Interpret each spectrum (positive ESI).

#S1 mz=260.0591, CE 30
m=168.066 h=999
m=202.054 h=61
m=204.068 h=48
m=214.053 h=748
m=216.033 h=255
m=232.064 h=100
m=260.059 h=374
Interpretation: The ion is C10H14NO5S+. Likely class: Carboxylic acids and derivatives. (p = 0.98). Retention 70 s.
Peak assignments: m/z 260.059 precursor | m/z 232.064 C9H14NO4S+ (CO lost) | m/z 216.033 C8H10NO4S+ (C2H4O lost) | m/z 214.053 C9H12NO3S+ (CH2O2 lost) | m/z 204.068 C8H14NO3S+ (C2O2 lost) | m/z 202.054 C8H12NO3S+ (C2H2O2 lost) | m/z 168.066 C8H10NO3+ (C2H4O2S lost)

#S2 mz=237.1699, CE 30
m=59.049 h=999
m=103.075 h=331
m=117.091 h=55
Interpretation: Likely formula C11H24O5 ([M+H]+, ion C11H25O5+). Likely class: Organooxygen compounds. (p = 0.99). Retention 69 s.
Peak assignments: m/z 117.091 C6H13O2+ | m/z 103.075 C5H11O2+ | m/z 59.049 C3H7O+

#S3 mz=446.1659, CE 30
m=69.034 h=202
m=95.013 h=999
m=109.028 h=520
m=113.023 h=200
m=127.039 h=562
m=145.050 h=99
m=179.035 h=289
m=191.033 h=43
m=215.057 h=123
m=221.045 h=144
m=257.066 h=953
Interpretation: Likely formula C19H24O11 ([M+NH4]+, ion C19H28NO11+). (p = 0.98). Retention 109 s.
Peak assignments: m/z 257.066 C11H13O7+ | m/z 221.045 C11H9O5+ | m/z 179.035 C9H7O4+ | m/z 145.050 C6H9O4+ | m/z 127.039 C6H7O3+ | m/z 113.023 C5H5O3+ | m/z 109.028 C6H5O2+ | m/z 95.013 C5H3O2+ | m/z 69.034 C4H5O+

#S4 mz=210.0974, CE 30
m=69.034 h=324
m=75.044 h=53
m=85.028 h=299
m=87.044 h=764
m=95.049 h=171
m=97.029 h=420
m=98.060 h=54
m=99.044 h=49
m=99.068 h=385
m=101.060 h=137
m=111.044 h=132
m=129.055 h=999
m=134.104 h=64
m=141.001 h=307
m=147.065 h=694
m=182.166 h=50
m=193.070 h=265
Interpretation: The ion is C7H16NO6+. (p = 0.99). Retention 118 s.
Peak assignments: m/z 193.070 C7H13O6+ (NH3 lost) | m/z 147.065 C6H11O4+ (CH5NO2 lost) | m/z 129.055 C6H9O3+ (CH7NO3 lost) | m/z 111.044 C6H7O2+ (CH9NO4 lost) | m/z 101.060 C5H9O2+ | m/z 99.044 C5H7O2+ | m/z 97.029 C5H5O2+ | m/z 95.049 C6H7O+ | m/z 87.044 C4H7O2+ | m/z 85.028 C4H5O2+ | m/z 75.044 C3H7O2+ | m/z 69.034 C4H5O+

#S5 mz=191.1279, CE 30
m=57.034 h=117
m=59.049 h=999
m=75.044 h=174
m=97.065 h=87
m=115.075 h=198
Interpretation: Likely formula C9H18O4 ([M+H]+, ion C9H19O4+). (p = 0.82). Retention 63 s.
Peak assignments: m/z 115.075 C6H11O2+ (C3H8O2 lost) | m/z 97.065 C6H9O+ (C3H10O3 lost) | m/z 75.044 C3H7O2+ | m/z 59.049 C3H7O+ | m/z 57.034 C3H5O+

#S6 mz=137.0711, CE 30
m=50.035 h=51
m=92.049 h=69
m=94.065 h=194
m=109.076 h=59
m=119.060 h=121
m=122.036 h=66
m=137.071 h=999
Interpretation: The ion is C7H9N2O+. (p = 1.00). Retention 92 s.
Peak assignments: m/z 137.071 precursor | m/z 119.060 C7H7N2+ (H2O lost) | m/z 109.076 C6H9N2+ (CO lost) | m/z 94.065 C6H8N+ (HNCO lost) | m/z 92.049 C6H6N+ (CH3NO lost)

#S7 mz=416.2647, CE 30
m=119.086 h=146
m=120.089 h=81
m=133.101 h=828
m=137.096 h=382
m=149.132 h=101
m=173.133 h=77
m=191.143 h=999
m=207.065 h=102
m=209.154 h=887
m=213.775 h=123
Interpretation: Ion formula probably C21H38NO7+. (p = 0.76). Retention 131 s.
Peak assignments: m/z 209.154 C13H21O2+ | m/z 207.065 C11H11O4+ | m/z 191.143 C13H19O+ | m/z 173.133 C13H17+ | m/z 149.132 C11H17+ | m/z 137.096 C9H13O+ | m/z 133.101 C10H13+ | m/z 119.086 C9H11+

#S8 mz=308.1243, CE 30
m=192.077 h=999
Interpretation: Likely formula C14H17N3O5 ([M+H]+, ion C14H18N3O5+). Likely class: Pyrimidine nucleosides. (p = 1.00). Retention 102 s.
Chance of each structure for C14H17N3O5 [M+H]+: 0.46 CC(=O)Cc1cnc2ccn(C3CC(O)C(CO)O3)c(=O)n12 | 0.05 CC(=O)Cc1cn2c(=O)n(C3CC(O)C(CO)O3)ccc2n1 (in silico) | 0.49 other
Peak assignments: m/z 192.077 C9H10N3O2+

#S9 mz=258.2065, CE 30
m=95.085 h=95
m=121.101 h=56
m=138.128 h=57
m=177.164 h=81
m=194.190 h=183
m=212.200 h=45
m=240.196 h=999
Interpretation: Likely formula C14H27NO3 ([M+H]+, ion C14H28NO3+). Likely class: Fatty Acyls. (p = 0.96). Retention 75 s.
Chance of each structure for C14H27NO3 [M+H]+: 0.12 14-amino-14-oxotetradecanoic acid, NC(=O)CCCCCCCCCCCCC(=O)O (in silico) | 0.06 14-amino-7-oxotetradecanoic acid, NCCCCCCCC(=O)CCCCCC(=O)O | 0.82 other
Peak assignments: m/z 240.196 C14H26NO2+ (H2O lost) | m/z 212.200 C13H26NO+ (CH2O2 lost) | m/z 194.190 C13H24N+ (CH2O2 + H2O lost) | m/z 177.164 C13H21+ (CH7NO3 lost) | m/z 138.128 C9H16N+ | m/z 121.101 C9H13+ | m/z 95.085 C7H11+

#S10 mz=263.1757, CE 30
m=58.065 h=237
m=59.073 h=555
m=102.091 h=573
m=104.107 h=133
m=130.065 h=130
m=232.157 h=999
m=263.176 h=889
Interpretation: Likely formula C15H23N2O2 ([M]+, ion C15H23N2O2+). Likely class: Indoles and derivatives. (p = 0.76). Retention 117 s.
Chance of each structure for C15H23N2O2 [M]+: 0.15 COn1cc(CC(O)C[N+](C)(C)C)c2ccccc21 (in silico) | 0.04 COn1cc(COCC[N+](C)(C)C)c2ccccc21 (in silico) | 0.81 other
Peak assignments: m/z 263.176 precursor | m/z 232.157 C14H20N2O+• | m/z 130.065 C9H8N+ | m/z 104.107 C5H14NO+ | m/z 102.091 C5H12NO+ | m/z 58.065 C3H8N+

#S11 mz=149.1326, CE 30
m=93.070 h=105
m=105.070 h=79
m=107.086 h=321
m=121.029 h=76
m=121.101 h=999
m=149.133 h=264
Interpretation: The ion is C11H17+. (p = 1.00). Retention 131 s.
Peak assignments: m/z 149.133 precursor | m/z 121.101 C9H13+ (C2H4 lost) | m/z 107.086 C8H11+ (C3H6 lost) | m/z 105.070 C8H9+ (C3H8 lost) | m/z 93.070 C7H9+ (C4H8 lost)

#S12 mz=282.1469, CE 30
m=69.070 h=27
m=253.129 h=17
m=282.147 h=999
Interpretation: The ion is C13H25KNO3+. Another ion of the same compound would help confirm this. (p = 0.96). Retention 77 s.
Peak assignments: m/z 282.147 precursor | m/z 69.070 C5H9+

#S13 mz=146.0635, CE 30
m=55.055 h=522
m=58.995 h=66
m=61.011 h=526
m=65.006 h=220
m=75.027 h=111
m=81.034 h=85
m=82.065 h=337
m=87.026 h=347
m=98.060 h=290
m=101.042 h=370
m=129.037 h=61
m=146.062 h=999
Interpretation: No confident match or formula. Retention 81 s.

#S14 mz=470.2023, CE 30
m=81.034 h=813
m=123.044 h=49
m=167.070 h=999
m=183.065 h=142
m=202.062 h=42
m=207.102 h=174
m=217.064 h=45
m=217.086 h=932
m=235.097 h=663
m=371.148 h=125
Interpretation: Likely formula C22H28O10 ([M+NH4]+, ion C22H32NO10+). (p = 0.97). Retention 98 s.
Peak assignments: m/z 235.097 C13H15O4+ | m/z 217.086 C13H13O3+ | m/z 207.102 C12H15O3+ | m/z 183.065 C9H11O4+ | m/z 167.070 C9H11O3+ | m/z 123.044 C7H7O2+ | m/z 81.034 C5H5O+

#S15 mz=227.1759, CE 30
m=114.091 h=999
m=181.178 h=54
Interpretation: The ion is C12H23N2O2+. (p = 0.95). Retention 78 s.
Peak assignments: m/z 114.091 C6H12NO+

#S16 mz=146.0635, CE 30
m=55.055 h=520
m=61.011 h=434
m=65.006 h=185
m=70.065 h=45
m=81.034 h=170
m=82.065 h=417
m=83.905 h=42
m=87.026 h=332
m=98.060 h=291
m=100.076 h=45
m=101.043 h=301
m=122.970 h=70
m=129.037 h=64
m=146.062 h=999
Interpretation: No annotation. Retention 71 s.

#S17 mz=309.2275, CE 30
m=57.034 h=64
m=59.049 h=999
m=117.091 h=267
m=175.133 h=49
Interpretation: The ion is C15H33O6+. Likely class: Organooxygen compounds. (p = 1.00). Retention 65 s.
Peak assignments: m/z 175.133 C9H19O3+ | m/z 117.091 C6H13O2+ | m/z 59.049 C3H7O+ | m/z 57.034 C3H5O+

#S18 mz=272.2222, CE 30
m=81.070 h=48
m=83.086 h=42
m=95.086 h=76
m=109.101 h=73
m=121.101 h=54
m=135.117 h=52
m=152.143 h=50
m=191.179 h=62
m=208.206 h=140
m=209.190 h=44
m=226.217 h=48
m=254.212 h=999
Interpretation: Likely formula C15H29NO3 ([M+H]+, ion C15H30NO3+). (p = 0.98). Retention 73 s.
Chance of each structure for C15H29NO3 [M+H]+: 0.16 15-amino-15-oxopentadecanoic acid, NC(=O)CCCCCCCCCCCCCC(=O)O (in silico) | 0.84 other
Peak assignments: m/z 254.212 C15H28NO2+ (H2O lost) | m/z 226.217 C14H28NO+ (CH2O2 lost) | m/z 209.190 C14H25O+ (CH5NO2 lost) | m/z 208.206 C14H26N+ (CH2O2 + H2O lost) | m/z 191.179 C14H23+ (CH7NO3 lost) | m/z 152.143 C10H18N+ | m/z 135.117 C10H15+ | m/z 121.101 C9H13+ | m/z 109.101 C8H13+ | m/z 95.086 C7H11+ | m/z 83.086 C6H11+ | m/z 81.070 C6H9+

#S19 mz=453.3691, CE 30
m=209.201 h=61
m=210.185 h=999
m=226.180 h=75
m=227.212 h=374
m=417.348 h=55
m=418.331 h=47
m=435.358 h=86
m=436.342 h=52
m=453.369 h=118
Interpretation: Ion formula probably C26H49N2O4+. (p = 0.85). Retention 82 s.
Peak assignments: m/z 453.369 precursor | m/z 436.342 C26H46NO4+ (NH3 lost) | m/z 435.358 C26H47N2O3+ (H2O lost) | m/z 418.331 C26H44NO3+ (H2O + NH3 lost) | m/z 417.348 C26H45N2O2+ (2 H2O lost) | m/z 227.212 C13H27N2O+ | m/z 226.180 C13H24NO2+ | m/z 210.185 C13H24NO+ | m/z 209.201 C13H25N2+

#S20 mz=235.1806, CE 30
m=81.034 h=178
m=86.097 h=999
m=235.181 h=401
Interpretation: Likely formula C14H22N2O ([M+H]+, ion C14H23N2O+). (p = 0.92). Retention 114 s.
Peak assignments: m/z 235.181 precursor | m/z 86.097 C5H12N+ | m/z 81.034 C5H5O+

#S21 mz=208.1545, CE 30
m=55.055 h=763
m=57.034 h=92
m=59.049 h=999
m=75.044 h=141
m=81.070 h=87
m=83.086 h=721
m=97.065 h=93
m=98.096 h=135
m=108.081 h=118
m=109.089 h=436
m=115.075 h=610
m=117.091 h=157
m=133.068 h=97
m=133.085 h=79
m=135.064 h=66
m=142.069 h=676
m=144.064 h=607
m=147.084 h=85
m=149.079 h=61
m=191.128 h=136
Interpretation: The ion is C9H22NO4+. (p = 0.99). Retention 64 s.
Peak assignments: m/z 191.128 C9H19O4+ (NH3 lost) | m/z 133.085 C6H13O3+ (C3H9NO lost) | m/z 117.091 C6H13O2+ (C3H9NO2 lost) | m/z 115.075 C6H11O2+ (C3H11NO2 lost) | m/z 97.065 C6H9O+ | m/z 83.086 C6H11+ | m/z 81.070 C6H9+ | m/z 75.044 C3H7O2+ | m/z 59.049 C3H7O+ | m/z 57.034 C3H5O+ | m/z 55.055 C4H7+

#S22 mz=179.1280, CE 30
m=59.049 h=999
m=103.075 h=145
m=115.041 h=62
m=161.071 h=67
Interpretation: Likely formula C8H18O4 ([M+H]+, ion C8H19O4+). Likely class: Organooxygen compounds. (p = 0.98). Retention 76 s.
Chance of each structure for C8H18O4 [M+H]+: 0.30 2-(2-(2-ethoxyethoxy)ethoxy)ethanol, COCCOCCOCCOC | 0.04 1-[2-(2-hydroxypropoxy)ethoxy]propan-2-ol, CC(O)COCCOCC(C)O | 0.66 other
Peak assignments: m/z 103.075 C5H11O2+ (C3H8O2 lost) | m/z 59.049 C3H7O+

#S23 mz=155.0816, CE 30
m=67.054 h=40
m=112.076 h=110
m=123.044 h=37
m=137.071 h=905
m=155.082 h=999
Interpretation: Level 3: related to the [M+H-H2O]+ ion of Dethiobiotin, CC1NC(=O)NC1CCCCCC(=O)O, with -C3H6 (-42.0470 Da). Ion formula C7H11N2O2+. Treat the relationship as a lead only. Retention 103 s.
Peak assignments: m/z 155.082 precursor | m/z 137.071 C7H9N2O+ (H2O lost) | m/z 112.076 C6H10NO+ (HNCO lost) | m/z 67.054 C5H7+ (C2H4N2O2 lost)

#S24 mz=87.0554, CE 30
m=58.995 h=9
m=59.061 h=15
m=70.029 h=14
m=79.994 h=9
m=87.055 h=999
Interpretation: Likely formula C3H6N2O ([M+H]+, ion C3H7N2O+). (p = 0.98). Retention 110 s.
Chance of each structure for C3H6N2O [M+H]+: 0.30 2-Imidazolidinone, O=C1NCCN1 | 0.03 2-oxopropanimidamide, CC(=O)C(=N)N | 0.67 other
Peak assignments: m/z 87.055 precursor | m/z 70.029 C3H4NO+ (NH3 lost) | m/z 59.061 C2H7N2+ (CO lost)

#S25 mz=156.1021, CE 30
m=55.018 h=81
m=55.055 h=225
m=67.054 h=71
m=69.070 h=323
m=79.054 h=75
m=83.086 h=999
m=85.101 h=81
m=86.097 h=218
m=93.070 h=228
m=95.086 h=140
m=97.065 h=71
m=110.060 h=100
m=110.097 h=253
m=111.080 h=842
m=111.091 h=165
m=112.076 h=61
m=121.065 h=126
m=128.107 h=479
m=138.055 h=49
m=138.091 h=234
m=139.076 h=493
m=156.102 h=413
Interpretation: The ion is C8H14NO2+. (p = 1.00). Retention 83 s.
Peak assignments: m/z 156.102 precursor | m/z 139.076 C8H11O2+ (NH3 lost) | m/z 138.091 C8H12NO+ (H2O lost) | m/z 128.107 C7H14NO+ (CO lost) | m/z 121.065 C8H9O+ (H2O + NH3 lost) | m/z 112.076 C6H10NO+ (C2H4O lost) | m/z 111.080 C7H11O+ (CH3NO lost) | m/z 110.097 C7H12N+ (CH2O2 lost) | m/z 110.060 C6H8NO+ (C2H6O lost) | m/z 97.065 C6H9O+ (C2H5NO lost) | m/z 95.086 C7H11+ (CH3NO2 lost) | m/z 93.070 C7H9+ (CH5NO2 lost) | m/z 86.097 C5H12N+ (C3H2O2 lost) | m/z 85.101 C6H13+ (C2HNO2 lost) | m/z 83.086 C6H11+ (C2H3NO2 lost) | m/z 79.054 C6H7+ (C2H7NO2 lost) | m/z 69.070 C5H9+ (C3H5NO2 lost) | m/z 67.054 C5H7+ (C3H7NO2 lost) | m/z 55.055 C4H7+ | m/z 55.018 C3H3O+

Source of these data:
Source: Arabidopsis thaliana
Acquired on: Thermo Q Exactive HF hybrid Orbitrap
Material: plant tissue
Method: HILIC amide, positive mode
Title: Arabidopsis Nit1 knockout metabolomics
